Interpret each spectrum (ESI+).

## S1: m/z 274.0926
m/z=130.049 int=100 ion=C5H8NO3+ loss of C6H8O4; m/z=192.066 int=82 ion=C10H10NO3+ loss of CH6O4; m/z=97.029 int=66 ion=C5H5O2+ loss of C6H11NO5; m/z=164.070 int=65 ion=C9H10NO2+ loss of C2H6O5; m/z=154.050 int=60 ion=C7H8NO3+ loss of C4H8O4; m/z=238.070 int=57 ion=C11H12NO5+ loss of 2 H2O; m/z=114.054 int=44; m/z=255.132 int=37; m/z=195.111 int=33; m/z=142.049 int=32 ion=C6H8NO3+ loss of C5H8O4; m/z=165.102 int=29; m/z=84.044 int=26 ion=C4H6NO+ loss of C7H10O6; m/z=109.026 int=26; m/z=147.091 int=26
Call: Ion formula C11H16NO7+; adduct and structure open. tR 27 s.
Structure candidates for C11H17NO8 [M+H-H2O]+, most likely first: O=C(O)C1CCC(=O)N1CC1(O)OCC(O)C(O)C1O, p=0.08; N-Fructosyl pyroglutamate, O=C(O)C1CCC(=O)N1CC1(O)OC(CO)C(O)C1O, p=0.07; not listed, p=0.85

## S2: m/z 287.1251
m/z=191.080 int=100 ion=C10H11N2O2+ loss of C2H8O4; m/z=161.069 int=85; m/z=149.069 int=54; m/z=195.114 int=48 ion=C10H15N2O2+ loss of C2H4O4; m/z=163.087 int=45 ion=C9H11N2O+ loss of C3H8O5; m/z=287.123 int=43 ion=C12H19N2O6+ precursor; m/z=179.083 int=41; m/z=173.072 int=41; m/z=151.085 int=41; m/z=147.055 int=40 ion=C8H7N2O+ loss of C4H12O5; m/z=133.075 int=39 ion=C8H9N2+ loss of C4H10O6; m/z=251.104 int=38 ion=C12H15N2O4+ loss of 2 H2O; m/z=205.097 int=35 ion=C11H13N2O2+ loss of CH6O4; m/z=137.070 int=35 ion=C7H9N2O+ loss of C5H10O5
Call: Ion formula C12H19N2O6+; adduct and structure open. Likely class: Diazines. tR 44 s.

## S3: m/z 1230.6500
m/z=383.329 int=100 ion=C27H43O+; m/z=147.064 int=45 ion=C6H11O4+; m/z=401.340 int=45 ion=C27H45O2+; m/z=545.383 int=44; m/z=384.333 int=43; m/z=309.117 int=36 ion=C12H21O9+; m/z=129.053 int=27; m/z=402.339 int=23 ion=C26H44NO2+; m/z=163.061 int=20 ion=C6H11O5+; m/z=325.117 int=20 ion=C15H19NO7+•; m/z=273.097 int=17 ion=C12H17O7+; m/z=546.388 int=16; m/z=145.050 int=12 ion=C6H9O4+; m/z=365.318 int=12 ion=C27H41+
Call: Ion formula C57H100NO27+; adduct and structure open. Likely class: Steroids and steroid derivatives. tR 338 s.

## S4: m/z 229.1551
m/z=151.123 int=100 ion=C9H15N2+ loss of C2H6O3; m/z=122.083 int=89 ion=C7H10N2+•; m/z=137.107 int=83 ion=C8H13N2+ loss of C3H8O3; m/z=147.091 int=69 ion=C9H11N2+ loss of C2H10O3; m/z=133.075 int=64 ion=C8H9N2+ loss of C3H12O3; m/z=121.076 int=55 ion=C7H9N2+ loss of C4H12O3; m/z=193.133 int=44 ion=C11H17N2O+ loss of 2 H2O; m/z=175.087 int=40; m/z=181.134 int=37 ion=C10H17N2O+ loss of CH4O2; m/z=211.145 int=36 ion=C11H19N2O2+ loss of H2O; m/z=163.086 int=36 ion=C9H11N2O+ loss of C2H10O2; m/z=229.154 int=36 ion=C11H21N2O3+ precursor; m/z=145.076 int=34 ion=C9H9N2+ loss of C2H12O3; m/z=109.076 int=33 ion=C6H9N2+ loss of C5H12O3
Call: Likely formula C11H20N2O3 ([M+H]+, ion C11H21N2O3+). tR 47 s.

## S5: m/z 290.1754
m/z=290.175 int=100 ion=C17H24NO3+ precursor; m/z=124.112 int=85 ion=C8H14N+ loss of C9H10O3; m/z=93.069 int=16 ion=C7H9+ loss of C10H15NO3; m/z=125.118 int=11; m/z=103.054 int=11 ion=C8H7+ loss of C9H17NO3; m/z=121.064 int=9 ion=C8H9O+ loss of C9H15NO2; m/z=147.043 int=8 ion=C9H7O2+ loss of C8H17NO; m/z=187.120 int=7; m/z=91.054 int=7 ion=C7H7+ loss of C10H17NO3; m/z=202.085 int=7 ion=C12H12NO2+ loss of C5H12O; m/z=120.080 int=5 ion=C8H10N+ loss of C9H14O3; m/z=96.081 int=5 ion=C6H10N+ loss of C11H14O3; m/z=94.072 int=4; m/z=187.089 int=4
Call: Ion formula C17H24NO3+; adduct and structure open. Likely class: Tropane alkaloids. tR 264 s.

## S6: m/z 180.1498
m/z=163.124 int=100 ion=C10H15N2+ loss of NH3; m/z=122.084 int=72 ion=C7H10N2+•; m/z=121.076 int=59 ion=C7H9N2+ loss of C3H9N; m/z=133.075 int=21; m/z=139.086 int=15; m/z=123.087 int=14; m/z=147.090 int=14; m/z=144.081 int=13; m/z=164.126 int=13; m/z=107.060 int=12 ion=C6H7N2+ loss of C4H11N; m/z=109.076 int=11 ion=C6H9N2+ loss of C4H9N; m/z=117.058 int=9; m/z=136.098 int=8; m/z=92.048 int=7 ion=C6H6N+ loss of C4H12N2
Call: Likely formula C10H17N3 ([M+H]+, ion C10H18N3+). tR 128 s.

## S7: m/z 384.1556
m/z=324.135 int=100 ion=C18H18N3O3+ loss of C2H4O2; m/z=278.128 int=61 ion=C17H16N3O+ loss of C3H6O4; m/z=294.123 int=54 ion=C17H16N3O2+ loss of C3H6O3; m/z=250.133 int=28 ion=C16H16N3+ loss of C4H6O5; m/z=348.132 int=23 ion=C20H18N3O3+ loss of 2 H2O; m/z=366.146 int=23 ion=C20H20N3O4+ loss of H2O; m/z=325.140 int=20; m/z=320.139 int=14 ion=C19H18N3O2+ loss of CH2O2 + H2O; m/z=292.144 int=14 ion=C18H18N3O+ loss of C2H4O4; m/z=147.079 int=13 ion=C8H9N3+•; m/z=279.131 int=11; m/z=308.142 int=11; m/z=160.088 int=10; m/z=354.146 int=10 ion=C19H20N3O4+ loss of CH2O
Call: Best ion formula, uncertain: C20H22N3O5+. tR 275 s.

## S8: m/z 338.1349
m/z=210.076 int=100 ion=C10H12NO4+ loss of C5H8N2O2; m/z=209.092 int=45 ion=C10H13N2O3+ loss of C5H7NO3; m/z=194.082 int=40 ion=C10H12NO3+ loss of C5H8N2O3; m/z=247.107 int=16 ion=C13H15N2O3+ loss of C2H5NO3; m/z=124.039 int=16 ion=C6H6NO2+; m/z=321.108 int=15 ion=C15H17N2O6+ loss of NH3; m/z=211.080 int=12; m/z=293.111 int=9 ion=C14H17N2O5+ loss of CH3NO; m/z=251.101 int=7 ion=C12H15N2O4+ loss of C3H5NO2; m/z=235.105 int=6; m/z=319.168 int=5; m/z=123.055 int=5 ion=C6H7N2O+; m/z=205.095 int=5; m/z=320.158 int=5
Call: Ion formula C15H20N3O6+; adduct and structure open. Likely class: Carboxylic acids and derivatives. tR 231 s.

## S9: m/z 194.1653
m/z=122.083 int=100 ion=C7H10N2+•; m/z=177.139 int=49 ion=C11H17N2+ loss of NH3; m/z=121.076 int=40 ion=C7H9N2+ loss of C4H11N; m/z=135.092 int=33 ion=C8H11N2+ loss of C3H9N; m/z=133.075 int=16; m/z=178.143 int=9; m/z=123.088 int=9; m/z=136.096 int=9; m/z=107.059 int=7 ion=C6H7N2+ loss of C5H13N; m/z=108.067 int=6; m/z=147.091 int=6; m/z=149.106 int=6; m/z=80.048 int=6 ion=C5H6N+ loss of C6H14N2; m/z=137.104 int=5
Call: Likely formula C11H19N3 ([M+H]+, ion C11H20N3+). tR 221 s.

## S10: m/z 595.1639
m/z=271.060 int=100 ion=C15H11O5+; m/z=272.065 int=29; m/z=433.110 int=22 ion=C21H21O10+ loss of C6H10O5; m/z=114.101 int=13; m/z=356.212 int=11; m/z=387.191 int=11; m/z=593.317 int=11; m/z=147.044 int=11 ion=C9H7O2+; m/z=164.077 int=10; m/z=114.054 int=10; m/z=339.701 int=10; m/z=360.175 int=9; m/z=510.197 int=9; m/z=209.054 int=9
Call: Ion formula C27H31O15+; adduct and structure open. Likely class: Flavonoids. tR 295 s.

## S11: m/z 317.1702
m/z=235.107 int=100 ion=C12H15N2O3+ loss of C2H10O3; m/z=105.069 int=100 ion=C8H9+; m/z=149.107 int=89 ion=C9H13N2+ loss of C5H12O6; m/z=135.091 int=89 ion=C8H11N2+ loss of C6H14O6; m/z=191.117 int=88 ion=C11H15N2O+ loss of C3H10O5; m/z=299.162 int=74 ion=C14H23N2O5+ loss of H2O; m/z=317.170 int=69 ion=C14H25N2O6+ precursor; m/z=145.075 int=66 ion=C9H9N2+ loss of C5H16O6; m/z=239.138 int=64 ion=C12H19N2O3+ loss of C2H6O3; m/z=209.129 int=63 ion=C11H17N2O2+ loss of C3H8O4; m/z=217.135 int=57; m/z=245.131 int=53; m/z=203.117 int=51 ion=C12H15N2O+ loss of C2H10O5; m/z=192.119 int=40
Call: Likely formula C14H24N2O6 ([M+H]+, ion C14H25N2O6+). Likely class: Diazines. tR 119 s.
Structure candidates for C14H24N2O6 [M+H]+, most likely first: CC(c1cnc(C(C)C(O)C(O)CO)cn1)C(O)C(O)CO, p=0.17; not listed, p=0.83

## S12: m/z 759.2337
m/z=289.070 int=100 ion=C15H13O6+; m/z=121.028 int=60 ion=C7H5O2+; m/z=290.074 int=19; m/z=271.059 int=16 ion=C15H11O5+; m/z=313.071 int=10 ion=C17H13O6+; m/z=163.037 int=8; m/z=331.077 int=5; m/z=355.088 int=5 ion=C12H19O12+; m/z=122.032 int=5; m/z=272.064 int=5
Call: Likely formula C33H42O20 ([M+H]+, ion C33H43O20+). Likely class: Flavonoids. tR 248 s.

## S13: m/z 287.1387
m/z=269.128 int=100 ion=C16H17N2O2+ loss of H2O; m/z=209.106 int=46 ion=C14H13N2+ loss of C2H6O3; m/z=208.099 int=41 ion=C14H12N2+•; m/z=182.084 int=37 ion=C12H10N2+•; m/z=251.117 int=26 ion=C16H15N2O+ loss of 2 H2O; m/z=233.106 int=23 ion=C16H13N2+ loss of 3 H2O; m/z=206.083 int=19 ion=C14H10N2+•; m/z=207.090 int=17 ion=C14H11N2+ loss of C2H8O3; m/z=193.076 int=15 ion=C13H9N2+ loss of C3H10O3; m/z=270.130 int=12; m/z=120.080 int=11 ion=C8H10N+ loss of C8H9NO3; m/z=210.109 int=11; m/z=223.123 int=11 ion=C15H15N2+ loss of CH2O2 + H2O; m/z=195.092 int=10 ion=C13H11N2+ loss of C3H8O3
Call: Likely formula C16H18N2O3 ([M+H]+, ion C16H19N2O3+). Likely class: Harmala alkaloids. tR 260 s.
Structure candidates for C16H18N2O3 [M+H]+, most likely first: 5-(9H-pyrido[3,4-b]indol-1-yl)pentane-1,2,5-triol, OCC(O)CCC(O)c1nccc2c1[nH]c1ccccc12 (in silico), p=0.07; CC(C(O)CO)C(O)c1nccc2c1[nH]c1ccccc12 (in silico), p=0.05; OCC(O)C(O)CCc1nccc2c1[nH]c1ccccc12 (in silico), p=0.03; not listed, p=0.85

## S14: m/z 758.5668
m/z=184.075 int=100 ion=C12H10NO+; m/z=185.076 int=22; m/z=573.485 int=15 ion=C37H65O4+ loss of C5H16NO4P; m/z=368.753 int=9; m/z=446.655 int=9; m/z=260.892 int=9; m/z=575.510 int=8; m/z=573.602 int=8; m/z=213.214 int=8; m/z=284.800 int=8; m/z=365.105 int=8; m/z=570.782 int=7; m/z=162.908 int=7; m/z=190.093 int=7
Call: [M+H]+ of PC 34:2, C42H80NO8P. tR 698 s.

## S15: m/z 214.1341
m/z=214.134 int=100 ion=C13H16N3+ precursor; m/z=197.108 int=93 ion=C13H13N2+ loss of NH3; m/z=155.085 int=27 ion=C12H11+ loss of CH5N3; m/z=180.081 int=25; m/z=153.071 int=16 ion=C12H9+ loss of CH7N3; m/z=143.073 int=15 ion=C10H9N+•; m/z=172.088 int=14; m/z=115.056 int=14; m/z=198.110 int=12; m/z=129.068 int=10; m/z=157.089 int=9; m/z=144.082 int=9 ion=C10H10N+ loss of C3H6N2; m/z=182.084 int=8; m/z=91.054 int=8 ion=C7H7+ loss of C6H9N3
Call: Likely formula C13H15N3 ([M+H]+, ion C13H16N3+). tR 311 s.

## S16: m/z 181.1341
m/z=147.091 int=100 ion=C9H11N2+ loss of CH6O; m/z=94.065 int=50 ion=C6H8N+ loss of C4H9NO; m/z=163.124 int=43 ion=C10H15N2+ loss of H2O; m/z=148.098 int=34 ion=C9H12N2+•; m/z=133.075 int=23 ion=C8H9N2+ loss of C2H8O; m/z=104.050 int=23 ion=C7H6N+ loss of C3H11NO; m/z=124.098 int=19; m/z=121.077 int=17; m/z=166.109 int=15 ion=C9H14N2O+•; m/z=131.072 int=15 ion=C9H9N+•; m/z=130.065 int=15; m/z=165.106 int=14; m/z=92.057 int=14; m/z=95.057 int=12
Call: Likely formula C10H16N2O ([M+H]+, ion C10H17N2O+). tR 96 s.

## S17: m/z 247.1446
m/z=229.134 int=100 ion=C14H17N2O+ loss of H2O; m/z=172.100 int=72 ion=C11H12N2+•; m/z=211.123 int=45 ion=C14H15N2+ loss of 2 H2O; m/z=171.092 int=39 ion=C11H11N2+ loss of C3H8O2; m/z=185.107 int=29 ion=C12H13N2+ loss of C2H6O2; m/z=247.144 int=25 ion=C14H19N2O2+ precursor; m/z=173.105 int=19; m/z=230.137 int=18; m/z=91.055 int=16 ion=C7H7+ loss of C7H12N2O2; m/z=231.111 int=16 ion=C13H15N2O2+ loss of CH4; m/z=199.122 int=11 ion=C13H15N2+ loss of CH4O2; m/z=133.074 int=10; m/z=186.109 int=9; m/z=147.092 int=9 ion=C9H11N2+ loss of C5H8O2
Call: Ion formula C14H19N2O2+; adduct and structure open. tR 219 s.

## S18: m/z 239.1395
m/z=134.096 int=100 ion=C9H12N+ loss of C3H7NO3; m/z=175.123 int=55 ion=C11H15N2+ loss of CH2O2 + H2O; m/z=162.055 int=51 ion=C9H8NO2+ loss of C3H11NO; m/z=133.076 int=50 ion=C8H9N2+ loss of C4H10O3; m/z=119.060 int=32 ion=C7H7N2+ loss of C5H12O3; m/z=221.128 int=32 ion=C12H17N2O2+ loss of H2O; m/z=195.148 int=32 ion=C11H19N2O+ loss of CO2; m/z=106.064 int=23 ion=C7H8N+ loss of C5H11NO3; m/z=153.137 int=19 ion=C9H17N2+ loss of C3H2O3; m/z=107.062 int=17; m/z=138.019 int=15 ion=C6H4NO3+ loss of C6H15N; m/z=163.036 int=14; m/z=132.079 int=13; m/z=237.161 int=12
Call: Best ion formula, uncertain: C12H19N2O3+. tR 253 s.

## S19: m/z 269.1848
m/z=233.166 int=100 ion=C14H21N2O+ loss of 2 H2O; m/z=191.154 int=71 ion=C12H19N2+ loss of C2H6O3; m/z=148.099 int=63 ion=C9H12N2+•; m/z=213.124 int=48 ion=C10H17N2O3+ loss of C4H8; m/z=179.156 int=43 ion=C11H19N2+ loss of C3H6O3; m/z=122.083 int=34 ion=C7H10N2+•; m/z=135.091 int=32 ion=C8H11N2+ loss of C6H14O3; m/z=251.174 int=31 ion=C14H23N2O2+ loss of H2O; m/z=205.169 int=30 ion=C13H21N2+ loss of CH2O2 + H2O; m/z=194.118 int=30 ion=C11H16NO2+ loss of C3H9NO; m/z=163.111 int=29 ion=C11H15O+ loss of C3H10N2O2; m/z=269.185 int=29; m/z=192.157 int=29; m/z=123.096 int=28
Call: Likely formula C14H24N2O3 ([M+H]+, ion C14H25N2O3+). Likely class: Diazines. tR 320 s.

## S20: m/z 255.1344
m/z=159.092 int=100 ion=C10H11N2+ loss of C2H8O4; m/z=219.112 int=75 ion=C12H15N2O2+ loss of 2 H2O; m/z=147.091 int=74 ion=C9H11N2+ loss of C3H8O4; m/z=145.074 int=52; m/z=132.067 int=43 ion=C8H8N2+•; m/z=177.103 int=41 ion=C10H13N2O+ loss of C2H6O3; m/z=187.089 int=39; m/z=121.074 int=37; m/z=133.076 int=37 ion=C8H9N2+ loss of C4H10O4; m/z=146.083 int=36 ion=C9H10N2+•; m/z=161.106 int=35; m/z=120.079 int=34; m/z=201.100 int=33; m/z=171.095 int=33
Call: Likely formula C12H18N2O4 ([M+H]+, ion C12H19N2O4+). tR 218 s.

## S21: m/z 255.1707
m/z=177.140 int=100 ion=C11H17N2+ loss of C2H6O3; m/z=219.149 int=78 ion=C13H19N2O+ loss of 2 H2O; m/z=191.154 int=70 ion=C12H19N2+ loss of CH2O2 + H2O; m/z=165.137 int=65 ion=C10H17N2+ loss of C3H6O3; m/z=148.100 int=47 ion=C9H12N2+•; m/z=122.083 int=44 ion=C7H10N2+•; m/z=255.169 int=43 ion=C13H23N2O3+ precursor; m/z=121.075 int=40; m/z=147.092 int=38; m/z=164.130 int=38 ion=C10H16N2+•; m/z=123.090 int=30; m/z=149.107 int=26 ion=C9H13N2+ loss of C4H10O3; m/z=135.091 int=26 ion=C8H11N2+ loss of C5H12O3; m/z=237.162 int=25
Call: Likely formula C13H22N2O3 ([M+H]+, ion C13H23N2O3+). tR 291 s.

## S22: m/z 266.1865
m/z=147.091 int=100 ion=C9H11N2+ loss of C5H13NO2; m/z=175.087 int=97; m/z=203.155 int=94 ion=C13H19N2+ loss of CH5NO2; m/z=249.161 int=87 ion=C14H21N2O2+ loss of NH3; m/z=133.076 int=83 ion=C8H9N2+ loss of C6H15NO2; m/z=189.138 int=64 ion=C12H17N2+ loss of C2H7NO2; m/z=231.149 int=59 ion=C14H19N2O+ loss of H2O + NH3; m/z=161.106 int=56 ion=C10H13N2+ loss of C4H11NO2; m/z=145.075 int=55 ion=C9H9N2+ loss of C5H15NO2; m/z=146.084 int=55 ion=C9H10N2+•; m/z=230.167 int=49 ion=C14H20N3+ loss of 2 H2O; m/z=218.165 int=46 ion=C13H20N3+ loss of CH4O2; m/z=148.098 int=42; m/z=206.115 int=36
Call: Best ion formula, uncertain: C14H24N3O2+. tR 230 s.

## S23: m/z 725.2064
m/z=271.060 int=100 ion=C15H11O5+; m/z=147.043 int=34 ion=C9H7O2+; m/z=622.025 int=22; m/z=272.064 int=15; m/z=293.101 int=14 ion=C15H17O6+; m/z=490.232 int=13 ion=C30H34O6+•; m/z=723.319 int=12; m/z=104.071 int=10; m/z=241.094 int=10; m/z=189.066 int=9; m/z=371.124 int=9; m/z=235.108 int=8; m/z=114.103 int=7; m/z=440.219 int=7
Call: Ion formula C36H37O16+; adduct and structure open. tR 303 s.

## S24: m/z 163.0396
m/z=89.039 int=100 ion=C7H5+ loss of C2H2O3; m/z=135.044 int=38 ion=C8H7O2+ loss of CO; m/z=117.033 int=37 ion=C8H5O+ loss of CH2O2; m/z=90.038 int=17; m/z=147.100 int=12; m/z=77.042 int=12; m/z=145.027 int=11 ion=C9H5O2+ loss of H2O; m/z=135.092 int=10; m/z=118.036 int=10; m/z=110.074 int=9; m/z=134.098 int=9; m/z=128.960 int=8; m/z=133.071 int=8; m/z=146.110 int=8
Call: Ion formula C9H7O3+; adduct and structure open. tR 197 s.
Structure candidates for C9H8O4 [M+H-H2O]+, most likely first: Caffeic acid, O=C(O)C=Cc1ccc(O)c(O)c1, p=0.25; not listed, p=0.75

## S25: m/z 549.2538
m/z=251.139 int=100 ion=C13H19N2O3+; m/z=163.039 int=65 ion=C9H7O3+; m/z=234.113 int=23 ion=C13H16NO3+; m/z=264.089 int=20 ion=C16H12N2O2+•; m/z=252.144 int=17; m/z=239.104 int=12 ion=C11H15N2O4+; m/z=89.108 int=8 ion=C4H13N2+; m/z=164.045 int=8; m/z=246.077 int=8 ion=C13H12NO4+; m/z=194.079 int=6; m/z=222.076 int=6 ion=C11H12NO4+; m/z=221.094 int=6; m/z=248.094 int=5; m/z=253.140 int=4 ion=C9H21N2O6+
Call: Likely formula C26H36N4O9 ([M+H]+, ion C26H37N4O9+). tR 167 s.

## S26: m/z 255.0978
m/z=237.086 int=100 ion=C11H13N2O4+ loss of H2O; m/z=163.086 int=57 ion=C9H11N2O+ loss of C2H4O4; m/z=219.077 int=53 ion=C11H11N2O3+ loss of 2 H2O; m/z=179.044 int=51 ion=C8H7N2O3+ loss of C3H8O2; m/z=130.049 int=48 ion=C5H8NO3+ loss of C6H7NO2; m/z=149.106 int=47 ion=C9H13N2+ loss of C2H2O5; m/z=209.165 int=47; m/z=209.090 int=47; m/z=123.056 int=42 ion=C6H7N2O+ loss of C5H8O4; m/z=159.088 int=41; m/z=196.095 int=41; m/z=118.065 int=41 ion=C8H8N+ loss of C3H7NO5; m/z=237.124 int=40; m/z=175.088 int=36 ion=C10H11N2O+ loss of CH4O4
Call: Best ion formula, uncertain: C11H15N2O5+. tR 83 s.

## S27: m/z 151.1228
m/z=136.099 int=100 ion=C8H12N2+•; m/z=135.091 int=66 ion=C8H11N2+ loss of CH4; m/z=151.122 int=48 ion=C9H15N2+ precursor; m/z=94.063 int=41; m/z=95.061 int=37 ion=C5H7N2+ loss of C4H8; m/z=121.078 int=27; m/z=110.085 int=20; m/z=107.058 int=20; m/z=122.062 int=18; m/z=106.059 int=16; m/z=108.067 int=16; m/z=122.077 int=13; m/z=117.057 int=12; m/z=80.049 int=11 ion=C5H6N+ loss of C4H9N
Call: Likely formula C9H14N2 ([M+H]+, ion C9H15N2+). Likely class: Diazines. tR 40 s.
Structure candidates for C9H14N2 [M+H]+, most likely first: Diethylmethyl pyrazine, CCc1ncc(C)nc1CC, p=0.34; 2,5-diethyl-3-methylpyrazine, CCc1cnc(CC)c(C)n1, p=0.19; 3,5-diethyl-2-methylpyrazine, CCc1cnc(C)c(CC)n1, p=0.07; not listed, p=0.40

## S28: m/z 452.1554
m/z=139.039 int=100 ion=C7H7O3+; m/z=290.101 int=21 ion=C15H16NO5+ loss of C6H10O5; m/z=272.093 int=21 ion=C15H14NO4+ loss of C6H12O6; m/z=134.061 int=16 ion=C8H8NO+; m/z=152.070 int=15 ion=C8H10NO2+; m/z=273.077 int=11 ion=C15H13O5+ loss of C6H13NO5; m/z=245.080 int=10 ion=C14H13O4+; m/z=123.044 int=9 ion=C7H7O2+; m/z=150.057 int=9; m/z=121.028 int=8 ion=C7H5O2+; m/z=140.043 int=8; m/z=151.039 int=7 ion=C8H7O3+; m/z=291.107 int=5; m/z=255.062 int=4
Call: Ion formula C21H26NO10+; adduct and structure open. Likely class: Flavonoids. tR 229 s.

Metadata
Species: Solanum tuberosum
Acquired on: maXis Impact
Run details: treatment: Fries; strain: All Red; material: potato tuber; method: C18 reversed-phase, positive polarity, maXis Impact; flesh color: Red
Title: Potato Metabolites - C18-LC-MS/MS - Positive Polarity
